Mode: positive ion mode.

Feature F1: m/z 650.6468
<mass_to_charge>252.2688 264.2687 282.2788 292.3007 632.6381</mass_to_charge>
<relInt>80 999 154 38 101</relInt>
Fragments: 282.2788 C18H36NO+, 264.2687 C18H34N+, 252.2688 C17H34N+. Level 3: Cer 18:1;O2/24:0 | C42H83NO3 | [M+H]+.

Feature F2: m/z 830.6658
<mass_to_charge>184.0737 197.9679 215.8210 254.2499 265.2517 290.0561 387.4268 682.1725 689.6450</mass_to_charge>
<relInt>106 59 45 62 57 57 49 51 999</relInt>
Composition C47H93NO8P+; not identified further. Likely class: Glycerophospholipids. Estimated probability 0.99.

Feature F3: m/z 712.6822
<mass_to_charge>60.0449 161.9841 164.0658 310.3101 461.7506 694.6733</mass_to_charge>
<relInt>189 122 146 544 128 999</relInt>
Main product ions: 694.6733 C44H88NO4+, 310.3101 C20H40NO+, 60.0449 C2H6NO+. Likely formula C44H89NO5 ([M+H]+, ion C44H90NO5+). Estimated probability 0.98.

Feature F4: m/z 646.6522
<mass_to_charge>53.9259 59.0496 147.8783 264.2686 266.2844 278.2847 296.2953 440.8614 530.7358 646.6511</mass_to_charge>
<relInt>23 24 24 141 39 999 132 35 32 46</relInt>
Peaks explained: 296.2953 C19H38NO+, 278.2847 C19H36N+, 264.2686 C18H34N+. Likely formula C43H85NO3 ([M+H-H2O]+, ion C43H84NO2+). Estimated probability 0.98.

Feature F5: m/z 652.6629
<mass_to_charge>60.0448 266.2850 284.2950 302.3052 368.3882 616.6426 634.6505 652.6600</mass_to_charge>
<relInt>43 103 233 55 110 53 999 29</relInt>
Main product ions: 634.6505 C42H84NO2+, 616.6426 C42H82NO+, 368.3882 C24H50NO+, 302.3052 C18H40NO2+, 284.2950 C18H38NO+, 266.2850 C18H36N+. Lipid Cer 42:0;O2 (C42H85NO3, [M+H]+), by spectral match. Sum composition; the individual chains are not resolved.

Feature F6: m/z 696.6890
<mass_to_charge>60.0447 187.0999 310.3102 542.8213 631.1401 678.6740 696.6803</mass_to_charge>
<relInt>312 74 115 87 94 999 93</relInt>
Main product ions: 678.6740 C44H88NO3+, 310.3102 C20H40NO+, 60.0447 C2H6NO+. Likely formula C44H89NO4 ([M+H]+, ion C44H90NO4+). Estimated probability 0.94.

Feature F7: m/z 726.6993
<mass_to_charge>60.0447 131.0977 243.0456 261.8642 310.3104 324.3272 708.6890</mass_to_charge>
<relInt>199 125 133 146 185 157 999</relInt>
Main product ions: 708.6890 C45H90NO4+, 324.3272 C21H42NO+, 310.3104 C20H40NO+, 60.0447 C2H6NO+. Lipid Cer 45:0;O4 (C45H91NO5, [M+H]+); chains and positions are not fixed. Estimated probability 0.92.

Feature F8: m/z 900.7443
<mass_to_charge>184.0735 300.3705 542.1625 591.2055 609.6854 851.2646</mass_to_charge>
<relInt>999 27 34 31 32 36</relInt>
[M+H]+ of PC 44:1, C52H102NO8P (rule-based lipid annotation).

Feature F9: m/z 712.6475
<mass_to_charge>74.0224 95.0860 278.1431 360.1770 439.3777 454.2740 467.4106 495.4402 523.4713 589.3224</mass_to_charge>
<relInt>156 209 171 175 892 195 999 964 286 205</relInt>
Main product ions: 495.4402 C31H59O4+, 467.4106 C29H55O4+. Composition C43H86NO6+; not identified further. Estimated probability 1.00.

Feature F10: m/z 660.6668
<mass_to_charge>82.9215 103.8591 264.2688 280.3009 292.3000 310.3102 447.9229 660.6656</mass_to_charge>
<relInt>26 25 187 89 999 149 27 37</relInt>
Fragments: 310.3102 C20H40NO+, 292.3000 C20H38N+, 280.3009 C19H38N+, 264.2688 C18H34N+. Composition C44H86NO2+; not identified further. Estimated probability 1.00.

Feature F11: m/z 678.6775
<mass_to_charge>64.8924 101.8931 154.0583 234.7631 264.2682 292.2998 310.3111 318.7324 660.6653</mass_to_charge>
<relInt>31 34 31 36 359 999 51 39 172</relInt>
Assigned ions: 660.6653 C44H86NO2+, 310.3111 C20H40NO+, 292.2998 C20H38N+, 264.2682 C18H34N+. Likely formula C44H87NO3 ([M+H]+, ion C44H88NO3+). Estimated probability 0.98.

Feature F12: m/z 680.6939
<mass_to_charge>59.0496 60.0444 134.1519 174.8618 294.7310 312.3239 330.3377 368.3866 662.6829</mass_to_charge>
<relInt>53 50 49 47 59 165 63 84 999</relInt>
Peaks explained: 662.6829 C44H88NO2+, 330.3377 C20H44NO2+, 60.0444 C2H6NO+, 59.0496 C3H7O+. Likely formula C44H89NO3 ([M+H]+, ion C44H90NO3+). Estimated probability 0.98.

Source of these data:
Source: Homo sapiens
Mass spectrometer: Thermo Q Exactive Orbitrap
Method: positive polarity, reversed-phase C18
Strain: LNCaP AI
Material: LNCaP AI cells
Extract: butanol-methanol (1:1)
Run details: chromatography: Reversed phase; Acquity CSH C18 (100 x 2.1mm, 1.7um)
Study: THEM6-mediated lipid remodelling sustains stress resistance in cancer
